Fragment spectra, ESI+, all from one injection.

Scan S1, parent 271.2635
83.0857[6%] "C6H11+"
85.1015[10%] "C6H13+"
95.0857[9%] "C7H11+"
97.1011[7%] "C7H13+"
103.0754[11%] "C5H11O2+"
105.0068[5%]
119.0858[7%]
133.1015[7%]
271.2637[100%] "C17H35O2+ (precursor)"
-> Likely formula C17H34O2 ([M+H]+, ion C17H35O2+). Estimated probability 1.00. tR 0.1 min.

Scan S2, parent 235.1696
81.0700[1%] "C6H9+"
91.0541[1%] "C7H7+"
95.0857[4%] "C7H11+"
107.0853[1%] "C8H11+"
109.1015[5%] "C8H13+"
117.0700[2%] "C9H9+"
119.0856[3%] "C9H11+"
121.1011[2%] "C9H13+"
123.0441[1%] "C7H7O2+"
147.1174[1%] "C11H15+ (C4H8O2 lost)"
161.1328[1%] "C12H17+ (C3H6O2 lost)"
175.1481[4%] "C13H19+ (C2H4O2 lost)"
176.8578[1%]
177.1647[2%] "C13H21+ (C2H2O2 lost)"
179.1068[17%] "C11H15O2+ (C4H8 lost)"
191.1801[3%] "C14H23+ (CO2 lost)"
217.1956[13%]
235.1696[100%] "C15H23O2+ (precursor)"
-> Likely formula C15H22O2 ([M+H]+, ion C15H23O2+). Estimated probability 0.96. tR 0.3 min.
Structure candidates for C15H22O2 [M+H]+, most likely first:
48% 3,5-Ditert-butyl-4-hydroxybenzaldehyde, CC(C)(C)c1cc(C=O)cc(C(C)(C)C)c1O
7% 3,5-Di-tert-butylsalicylaldehyde, CC(C)(C)c1cc(C=O)c(O)c(C(C)(C)C)c1
45% none of these

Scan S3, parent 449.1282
227.0530[54%] "C8H12NaO6+"
245.0634[100%] "C8H14NaO7+"
449.1271[74%] "C16H26NaO13+ (precursor)"
-> Likely formula C16H26O13 ([M+Na]+, ion C16H26NaO13+). Estimated probability 0.91. tR 0.5 min.
Structure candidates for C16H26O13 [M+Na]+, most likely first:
15% CC(=O)OCC1OC(OC2(CO)OC(CO)C(O)C2OC(C)=O)C(O)C(O)C1O
10% CC(=O)OCC1OC(OC2(CO)OC(CO)C(OC(C)=O)C2O)C(O)C(O)C1O
4% 6',6''-diacetyl-beta-sophorose, CC(=O)OCC1OC(OC2C(O)OC(COC(C)=O)C(O)C2O)C(O)C(O)C1O
4% CC(=O)OCC1OC(CO)(OC2OC(CO)C(O)C(OC(C)=O)C2O)C(O)C1O
67% none of these

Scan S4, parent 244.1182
84.0810[4%] "C5H10N+"
97.0285[11%] "C5H5O2+"
100.0758[35%] "C5H10NO+"
109.0285[2%]
112.0758[23%] "C6H10NO+"
124.0758[3%] "C7H10NO+"
127.0503[3%]
128.0540[3%]
136.0758[3%] "C8H10NO+"
164.0708[4%] "C9H10NO2+ (C2H8O3 lost)"
196.0970[17%] "C10H14NO3+ (CH4O2 lost)"
208.0970[54%] "C11H14NO3+ (2 H2O lost)"
226.1077[31%] "C11H16NO4+ (H2O lost)"
244.1180[100%] "C11H18NO5+ (precursor)"
-> Ion formula C11H18NO5+; adduct and structure open. Likely class: Organooxygen compounds. Estimated probability 0.99. tR 0.5 min.

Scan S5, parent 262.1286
84.0810[4%]
97.0285[10%] "C5H5O2+"
100.0758[38%] "C5H10NO+"
112.0758[24%] "C6H10NO+"
136.0759[3%]
140.0707[3%]
196.0970[19%] "C10H14NO3+ (CH6O3 lost)"
208.0971[33%] "C11H14NO3+ (3 H2O lost)"
216.1236[4%]
226.1078[30%] "C11H16NO4+ (2 H2O lost)"
244.1181[100%] "C11H18NO5+ (H2O lost)"
-> Likely formula C11H19NO6 ([M+H]+, ion C11H20NO6+). Estimated probability 0.98. tR 0.5 min.
Structure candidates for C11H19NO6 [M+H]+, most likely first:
12% O=C1CCCCN1CC1(O)OC(CO)C(O)C1O (in silico)
7% CC1CCC(=O)N1CC1(O)OCC(O)C(O)C1O
5% O=C1CCCCN1CC1(O)OCC(O)C(O)C1O (in silico)
5% O=C1CCCCN1C1OC(CO)C(O)C(O)C1O
71% none of these

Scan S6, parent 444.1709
81.0337[13%] "C5H5O+"
85.0286[11%] "C4H5O2+"
97.0286[89%] "C5H5O2+"
99.0441[24%] "C5H7O2+"
109.0286[48%] "C6H5O2+"
120.0809[3%]
127.0391[100%] "C6H7O3+"
139.0391[42%] "C7H7O3+"
145.0498[31%] "C6H9O4+"
169.0497[7%] "C8H9O4+"
187.0603[48%] "C8H11O5+"
205.0710[91%] "C8H13O6+"
272.1598[4%]
284.1104[11%]
285.1129[17%]
-> Likely formula C16H26O13 ([M+NH4]+, ion C16H30NO13+). Estimated probability 0.97. tR 0.6 min.
Structure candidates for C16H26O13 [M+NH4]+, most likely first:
6% CC(=O)OCC1OC(OC2(CO)OC(CO)C(OC(C)=O)C2O)C(O)C(O)C1O
5% CC(=O)OCC1OC(OC2(CO)OC(CO)C(O)C2OC(C)=O)C(O)C(O)C1O
4% CC(=O)OCC1OC(OC2OC(COC(C)=O)C(O)C(O)C2O)C(O)C(O)C1O
3% CC(=O)OCC1OC(OC2(CO)OC(COC(C)=O)C(O)C2O)C(O)C(O)C1O
82% none of these

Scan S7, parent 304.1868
86.0966[93%] "C5H12N+"
101.0711[13%] "C4H9N2O+"
120.0657[10%] "C4H10NO3+"
142.1229[7%] "C8H16NO+"
143.1181[5%] "C7H15N2O+"
157.1338[68%] "C8H17N2O+"
173.0924[8%] "C7H13N2O3+"
185.1287[24%] "C9H17N2O2+"
187.1443[100%] "C9H19N2O2+"
191.1028[7%] "C7H15N2O4+"
203.1391[3%]
215.1395[27%] "C10H19N2O3+ (C3H7NO2 lost)"
286.1761[11%] "C13H24N3O4+ (H2O lost)"
-> Likely formula C13H25N3O5 ([M+H]+, ion C13H26N3O5+). Estimated probability 1.00. tR 0.6 min.
Structure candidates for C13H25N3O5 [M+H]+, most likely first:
11% Leu-Ala-Thr, CC(C)CC(N)C(=O)NC(C)C(=O)NC(C(=O)O)C(C)O
89% none of these

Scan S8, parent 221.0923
86.0968[3%]
107.0493[100%] "C7H7O+"
115.0504[18%] "C4H7N2O2+"
130.0653[20%] "C9H8N+ (C2H5NO3 lost)"
132.0444[5%] "C8H6NO+ (C3H7NO2 lost)"
136.0759[36%] "C8H10NO+ (C3H3NO2 lost)"
147.0441[6%] "C9H7O2+ (C2H6N2O lost)"
148.0758[11%] "C9H10NO+ (C2H3NO2 lost)"
158.0603[18%] "C10H8NO+ (CH5NO2 lost)"
160.0762[3%]
175.0868[18%] "C10H11N2O+ (CH2O2 lost)"
176.0709[46%] "C10H10NO2+ (CH3NO lost)"
193.0976[14%] "C10H13N2O2+ (CO lost)"
203.0818[17%] "C11H11N2O2+ (H2O lost)"
221.0929[37%] "C11H13N2O3+ (precursor)"
-> Likely formula C11H12N2O3 ([M+H]+, ion C11H13N2O3+). Estimated probability 0.86. tR 0.6 min.
Structure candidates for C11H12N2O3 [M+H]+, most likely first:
31% O=C1CNC(=O)C(Cc2ccc(O)cc2)N1
69% none of these

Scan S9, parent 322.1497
87.0443[6%] "C4H7O2+"
88.0395[40%] "C3H6NO2+"
98.0965[3%]
115.0391[4%] "C5H7O3+"
133.0496[100%] "C5H9O4+"
144.1020[26%] "C7H14NO2+"
161.0446[7%] "C6H9O5+"
258.1335[16%] "C12H20NO5+ (CH2O2 + H2O lost)"
276.1440[33%] "C12H22NO6+ (CH2O2 lost)"
281.0219[7%]
322.1490[14%] "C13H24NO8+ (precursor)"
-> Likely formula C13H23NO8 ([M+H]+, ion C13H24NO8+). Estimated probability 0.97. tR 0.6 min.

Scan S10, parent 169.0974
96.0809[2%] "C6H10N+ (C2H3NO2 lost)"
98.0602[12%] "C5H8NO+ (C3H5NO lost)"
109.0761[4%] "C6H9N2+ (C2H4O2 lost)"
121.0761[6%] "C7H9N2+ (CH4O2 lost)"
124.0758[1%]
125.0711[5%] "C6H9N2O+ (C2H4O lost)"
128.0195[1%]
133.0760[3%] "C8H9N2+ (2 H2O lost)"
137.1075[1%]
141.1023[5%] "C7H13N2O+ (CO lost)"
151.0867[37%] "C8H11N2O+ (H2O lost)"
152.0708[1%] "C8H10NO2+ (NH3 lost)"
169.0973[100%] "C8H13N2O2+ (precursor)"
-> Ion formula C8H13N2O2+; adduct and structure open. Estimated probability 0.99. tR 0.6 min.
Structure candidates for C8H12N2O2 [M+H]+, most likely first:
15% Cyclo(-Ala-Pro), CC1N=C(O)C2CCCN2C1=O
85% none of these

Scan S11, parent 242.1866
84.0809[12%] "C5H10N+"
85.0398[4%]
86.0966[8%] "C5H12N+"
112.0757[5%] "C6H10NO+"
113.0346[4%]
113.1074[5%] "C6H13N2+"
129.1023[5%] "C6H13N2O+"
141.1023[16%] "C7H13N2O+"
169.0972[6%] "C8H13N2O2+ (C4H11N lost)"
197.1649[19%] "C11H21N2O+ (CH3NO lost)"
225.1600[100%] "C12H21N2O2+ (NH3 lost)"
242.1864[75%] "C12H24N3O2+ (precursor)"
-> Likely formula C12H23N3O2 ([M+H]+, ion C12H24N3O2+). Estimated probability 0.74. tR 0.6 min.
Structure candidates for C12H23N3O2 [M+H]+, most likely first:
40% 3-(4-aminobutyl)-6-(2-methylpropyl)piperazine-2,5-dione, CC(C)CC1NC(=O)C(CCCCN)NC1=O
10% 3-(4-aminobutyl)-6-[(2S)-butan-2-yl]piperazine-2,5-dione, CCC(C)C1NC(=O)C(CCCCN)NC1=O (in silico)
50% none of these

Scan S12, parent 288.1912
86.0966[100%] "C5H12N+"
128.1071[4%]
175.1077[9%] "C7H15N2O3+"
185.1650[88%] "C10H21N2O+"
189.1234[9%] "C8H17N2O3+ (C5H9NO lost)"
213.1599[31%] "C11H21N2O2+ (C2H5NO2 lost)"
-> Likely formula C13H25N3O4 ([M+H]+, ion C13H26N3O4+). Estimated probability 1.00. tR 0.6 min.

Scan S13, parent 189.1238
75.0557[7%] "C2H7N2O+"
86.0966[100%] "C5H12N+"
87.0555[14%] "C3H7N2O+"
88.0395[8%] "C3H6NO2+"
126.0915[8%] "C7H12NO+ (CH5NO2 lost)"
130.0864[9%] "C6H12NO2+ (C2H5NO lost)"
132.1021[63%] "C6H14NO2+ (C2H3NO lost)"
143.1181[59%] "C7H15N2O+ (CH2O2 lost)"
144.1021[30%] "C7H14NO2+ (CH3NO lost)"
189.1238[8%] "C8H17N2O3+ (precursor)"
-> Likely formula C8H16N2O3 ([M+H]+, ion C8H17N2O3+). Likely class: Carboxylic acids and derivatives. Estimated probability 0.94. tR 0.6 min.
Structure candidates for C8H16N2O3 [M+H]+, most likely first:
15% Gly-Ile, CCC(C)C(NC(=O)CN)C(=O)O
12% Gly-Leu, CC(C)CC(NC(=O)CN)C(=O)O
73% none of these

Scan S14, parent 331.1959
81.0340[13%] "C5H5O+"
84.0446[18%] "C4H6NO+"
86.0966[100%] "C5H12N+"
90.0551[31%] "C3H8NO2+"
129.0660[13%] "C5H9N2O2+"
129.1027[22%] "C6H13N2O+"
131.1179[14%] "C6H15N2O+"
152.1073[46%] "C9H14NO+"
170.1181[23%] "C9H16NO2+"
175.1076[25%] "C7H15N2O3+"
196.1448[52%] "C10H18N3O+"
197.1286[43%] "C10H17N2O2+"
214.1548[13%] "C10H20N3O2+"
224.1402[16%] "C11H18N3O2+"
225.1241[17%] "C11H17N2O3+"
242.1505[22%] "C11H20N3O3+ (C3H7NO2 lost)"
295.1643[15%]
313.1878[26%] "C14H25N4O4+ (H2O lost)"
-> Likely formula C14H26N4O5 ([M+H]+, ion C14H27N4O5+). Estimated probability 0.95. tR 0.6 min.
Structure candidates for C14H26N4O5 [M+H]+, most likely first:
19% Gln-Leu-Ala, CC(C)CC(NC(=O)C(N)CCC(N)=O)C(=O)NC(C)C(=O)O
81% none of these

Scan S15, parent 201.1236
86.0966[100%] "C5H12N+"
87.0554[12%] "C3H7N2O+"
114.0915[11%] "C6H12NO+ (C3H5NO2 lost)"
126.0915[4%]
128.1071[24%] "C7H14NO+ (C2H3NO2 lost)"
138.0915[4%]
141.1023[6%] "C7H13N2O+ (C2H4O2 lost)"
153.1024[26%] "C8H13N2O+ (CH4O2 lost)"
155.1180[7%] "C8H15N2O+ (CH2O2 lost)"
156.1022[12%] "C8H14NO2+ (CH3NO lost)"
173.1287[64%] "C8H17N2O2+ (CO lost)"
175.1191[4%]
183.1130[22%] "C9H15N2O2+ (H2O lost)"
201.1235[77%] "C9H17N2O3+ (precursor)"
-> Ion formula C9H17N2O3+; adduct and structure open. May be an in-source fragment. Estimated probability 1.00. tR 0.6 min.

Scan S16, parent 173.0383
86.0966[3%]
111.9853[5%] "C4H2NOS+ (C2H7NO lost)"
114.0914[4%]
129.9959[12%] "C4H4NO2S+ (C2H5N lost)"
155.0275[94%] "C6H7N2OS+ (H2O lost)"
156.0115[100%] "C6H6NO2S+ (NH3 lost)"
173.0382[23%] "C6H9N2O2S+ (precursor)"
-> Likely formula C6H8N2O2S ([M+H]+, ion C6H9N2O2S+). Estimated probability 0.93. tR 0.6 min.
Structure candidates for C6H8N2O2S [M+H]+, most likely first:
10% 2-aminoethyl 1,3-thiazole-4-carboxylate, NCCOC(=O)c1cscn1
90% none of these

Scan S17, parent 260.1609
83.0606[22%] "C4H7N2+"
84.0446[23%] "C4H6NO+"
86.0966[76%] "C5H12N+"
101.0711[6%] "C4H9N2O+"
129.0660[4%]
132.1020[27%] "C6H14NO2+"
143.1180[100%] "C7H15N2O+"
171.1130[25%] "C8H15N2O2+ (C3H7NO2 lost)"
172.0161[18%]
186.0763[4%] "C8H12NO4+ (C3H10N2 lost)"
196.1447[9%] "C10H18N3O+ (CH2O2 + H2O lost)"
197.1286[33%] "C10H17N2O2+ (CH5NO2 lost)"
200.9949[14%]
214.0264[3%]
218.0217[12%]
225.1240[3%]
242.1501[73%] "C11H20N3O3+ (H2O lost)"
243.1341[32%] "C11H19N2O4+ (NH3 lost)"
-> Likely formula C11H21N3O4 ([M+H]+, ion C11H22N3O4+). Estimated probability 0.97. tR 0.6 min.
Structure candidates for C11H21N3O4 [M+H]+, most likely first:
13% Gln-Ile, CCC(C)C(NC(=O)C(N)CCC(N)=O)C(=O)O
4% Gln-Leu, CC(C)CC(NC(=O)C(N)CCC(N)=O)C(=O)O
83% none of these

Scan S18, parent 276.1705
84.0810[18%] "C5H10N+"
91.0543[11%] "C7H7+"
112.0758[6%] "C6H10NO+"
120.0809[16%] "C8H10N+"
129.1023[7%] "C6H13N2O+"
130.0652[5%] "C9H8N+"
175.0868[20%] "C10H11N2O+"
186.1279[5%] "C13H16N+ (C2H6N2O2 lost)"
203.0816[8%] "C11H11N2O2+ (C4H11N lost)"
231.1495[18%] "C14H19N2O+ (CH3NO lost)"
259.1441[100%] "C15H19N2O2+ (NH3 lost)"
276.1705[69%] "C15H22N3O2+ (precursor)"
-> Ion formula C15H22N3O2+; adduct and structure open. Estimated probability 1.00. tR 0.6 min.
Structure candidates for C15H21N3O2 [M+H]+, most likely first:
41% 3-(4-aminobutyl)-6-benzylpiperazine-2,5-dione, NCCCCC1NC(=O)C(Cc2ccccc2)NC1=O
59% none of these

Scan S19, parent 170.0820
79.0545[19%] "C6H7+ (C2H5NO3 lost)"
81.0701[100%] "C6H9+ (C2H3NO3 lost)"
84.0810[6%] "C5H10N+ (C3H2O3 lost)"
96.0809[11%] "C6H10N+ (C2H2O3 lost)"
97.0649[4%] "C6H9O+ (C2H3NO2 lost)"
109.0649[20%] "C7H9O+ (CH3NO2 lost)"
124.0758[34%] "C7H10NO+ (CH2O2 lost)"
125.0599[6%] "C7H9O2+ (CH3NO lost)"
128.0707[13%] "C6H10NO2+ (C2H2O lost)"
152.0708[22%] "C8H10NO2+ (H2O lost)"
170.0815[15%] "C8H12NO3+ (precursor)"
-> Ion formula C8H12NO3+; adduct and structure open. Estimated probability 0.98. tR 0.6 min.

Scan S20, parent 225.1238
82.0652[8%] "C5H8N+"
84.0810[29%] "C5H10N+"
85.0397[6%] "C3H5N2O+"
86.0965[11%] "C5H12N+"
100.0756[6%] "C5H10NO+"
112.0755[6%] "C6H10NO+"
113.0345[6%] "C4H5N2O2+"
113.1075[9%] "C6H13N2+"
120.0807[10%] "C8H10N+"
125.0710[14%] "C6H9N2O+"
134.0963[6%] "C9H12N+ (C2H5NO3 lost)"
141.1022[21%] "C7H13N2O+ (C4H4O2 lost)"
169.0975[7%] "C8H13N2O2+ (C3H4O lost)"
179.1180[100%] "C10H15N2O+ (CH2O2 lost)"
193.1338[25%]
197.1650[21%]
207.1131[35%] "C11H15N2O2+ (H2O lost)"
225.1241[72%] "C11H17N2O3+ (precursor)"
-> Ion formula C11H17N2O3+; adduct and structure open. Estimated probability 0.99. tR 0.7 min.

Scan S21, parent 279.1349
91.0543[5%] "C7H7+"
114.0551[5%] "C5H8NO2+"
116.0707[100%] "C5H10NO2+"
119.0492[6%] "C8H7O+"
136.0758[97%] "C8H10NO+"
141.1023[12%] "C7H13N2O+"
147.0444[4%]
149.0235[7%] "C8H5O3+"
169.1338[11%]
187.1076[5%] "C8H15N2O3+ (C6H4O lost)"
197.1285[3%]
215.1394[37%]
233.1320[9%]
262.1084[5%] "C14H16NO4+ (NH3 lost)"
279.1345[32%] "C14H19N2O4+ (precursor)"
-> Likely formula C14H18N2O4 ([M+H]+, ion C14H19N2O4+). Estimated probability 0.71. tR 0.7 min.

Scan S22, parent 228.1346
85.0398[8%] "C3H5N2O+"
113.0346[5%] "C4H5N2O2+"
113.1074[7%] "C6H13N2+"
141.1023[52%] "C7H13N2O+ (C3H5NO2 lost)"
169.0973[27%] "C8H13N2O2+ (C2H5NO lost)"
211.1079[100%] "C10H15N2O3+ (NH3 lost)"
-> Likely formula C10H17N3O3 ([M+H]+, ion C10H18N3O3+). Estimated probability 0.90. tR 0.7 min.
Structure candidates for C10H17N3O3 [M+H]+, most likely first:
39% Cordycedipeptide A, CCC(C)C1NC(=O)C(CC(N)=O)NC1=O
20% CC(C)CC1NC(=O)C(CC(N)=O)NC1=O
41% none of these

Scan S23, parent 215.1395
86.0966[26%] "C5H12N+"
101.0711[4%]
113.0710[6%] "C5H9N2O+"
113.1074[4%]
114.0915[5%] "C6H12NO+"
126.1279[5%] "C8H16N+ (C2H3NO3 lost)"
141.0659[4%]
141.1023[49%] "C7H13N2O+ (C3H6O2 lost)"
141.1386[18%] "C8H17N2+ (C2H2O3 lost)"
152.1072[3%]
153.1024[4%]
169.0609[11%]
169.1337[100%] "C9H17N2O+ (CH2O2 lost)"
187.1442[8%] "C9H19N2O2+ (CO lost)"
197.1286[48%] "C10H17N2O2+ (H2O lost)"
215.1394[36%] "C10H19N2O3+ (precursor)"
-> Ion formula C10H19N2O3+; adduct and structure open. Estimated probability 1.00. tR 0.7 min.

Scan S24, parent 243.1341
82.0653[5%] "C5H8N+"
100.0757[5%] "C5H10NO+"
125.0711[15%] "C6H9N2O+"
179.1181[100%] "C10H15N2O+ (CH2O2 + H2O lost)"
207.1131[42%] "C11H15N2O2+ (2 H2O lost)"
225.1237[47%] "C11H17N2O3+ (H2O lost)"
226.1634[9%]
243.1343[20%] "C11H19N2O4+ (precursor)"
-> Likely formula C11H18N2O4 ([M+H]+, ion C11H19N2O4+). Estimated probability 0.91. tR 0.7 min.

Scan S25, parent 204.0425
79.0545[19%] "C6H7+"
95.0493[28%] "C6H7O+"
109.0286[10%] "C6H5O2+ (C2H6ClNO lost)"
114.0552[9%] "C5H8NO2+ (C3H3ClO lost)"
115.0310[9%] "C6H8Cl+ (C2H3NO3 lost)"
122.0602[5%] "C7H8NO+ (CH3ClO2 lost)"
123.0441[15%] "C7H7O2+ (CH4ClNO lost)"
131.0260[24%] "C6H8ClO+ (C2H3NO2 lost)"
133.1053[5%]
141.0102[6%] "C7H6ClO+ (CH5NO2 lost)"
150.0553[7%] "C8H8NO2+ (H3ClO lost)"
151.0391[8%]
158.0371[8%] "C7H9ClNO+ (CH2O2 lost)"
159.0210[57%] "C7H8ClO2+ (CH3NO lost)"
169.0052[6%] "C8H6ClO2+ (H2O + NH3 lost)"
186.0319[13%] "C8H9ClNO2+ (H2O lost)"
187.0158[100%] "C8H8ClO3+ (NH3 lost)"
204.0423[98%] "C8H11ClNO3+ (precursor)"
-> Ion formula C8H11ClNO3+; adduct and structure open. Estimated probability 0.99. tR 0.7 min.

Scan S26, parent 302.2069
86.0966[100%] "C5H12N+"
185.1650[96%] "C10H21N2O+"
203.1394[14%] "C9H19N2O3+ (C5H9NO lost)"
213.1600[33%] "C11H21N2O2+ (C3H7NO2 lost)"
-> Likely formula C14H27N3O4 ([M+H]+, ion C14H28N3O4+). Estimated probability 0.97. tR 0.7 min.

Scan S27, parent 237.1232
102.0548[2%] "C4H8NO2+"
106.0288[2%] "C6H4NO+"
120.0809[24%] "C8H10N+"
123.0554[30%] "C6H7N2O+"
146.0604[2%] "C9H8NO+ (C3H9NO2 lost)"
175.1224[1%] "C11H15N2+ (CH2O3 lost)"
189.1026[2%] "C11H13N2O+ (CH4O2 lost)"
194.1371[2%]
213.9234[6%]
237.1234[100%] "C12H17N2O3+ (precursor)"
-> Tentative composition C12H17N2O3+. Estimated probability 0.88. tR 0.7 min.

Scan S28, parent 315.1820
84.0810[5%] "C5H10N+"
105.0334[5%] "C7H5O+"
129.1021[5%] "C6H13N2O+"
130.0653[76%] "C9H8N+"
132.0809[8%] "C9H10N+"
139.0865[5%] "C7H11N2O+"
149.0601[24%] "C9H9O2+"
159.0921[4%] "C10H11N2+"
167.0816[17%] "C8H11N2O2+"
169.0974[26%] "C8H13N2O2+"
170.0603[8%] "C11H8NO+"
186.1230[8%] "C8H16N3O2+"
243.0433[2%]
271.0369[2%]
289.0470[8%]
298.1546[66%] "C17H20N3O2+ (NH3 lost)"
315.1817[100%] "C17H23N4O2+ (precursor)"
-> Likely formula C17H22N4O2 ([M+H]+, ion C17H23N4O2+). Estimated probability 0.76. tR 0.8 min.

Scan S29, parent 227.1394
112.0758[8%] "C6H10NO+"
125.0711[10%] "C6H9N2O+"
181.1338[18%] "C10H17N2O+ (CH2O2 lost)"
185.0923[5%] "C8H13N2O3+ (C3H6 lost)"
209.1287[100%] "C11H17N2O2+ (H2O lost)"
227.1394[31%] "C11H19N2O3+ (precursor)"
-> Likely formula C11H18N2O3 ([M+H]+, ion C11H19N2O3+). Estimated probability 0.92. tR 0.8 min.

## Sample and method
Sample origin: Amycolatopsis
MS platform: Q-Exactive
Preparation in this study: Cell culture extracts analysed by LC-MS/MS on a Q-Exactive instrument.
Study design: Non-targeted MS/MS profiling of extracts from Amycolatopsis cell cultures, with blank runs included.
Material: cell culture extract
Method: Q-Exactive LC-MS/MS
Data set: Amycolatopsis Extracts
Keywords: Amycolatopsis, LC-MS/MS, extracts
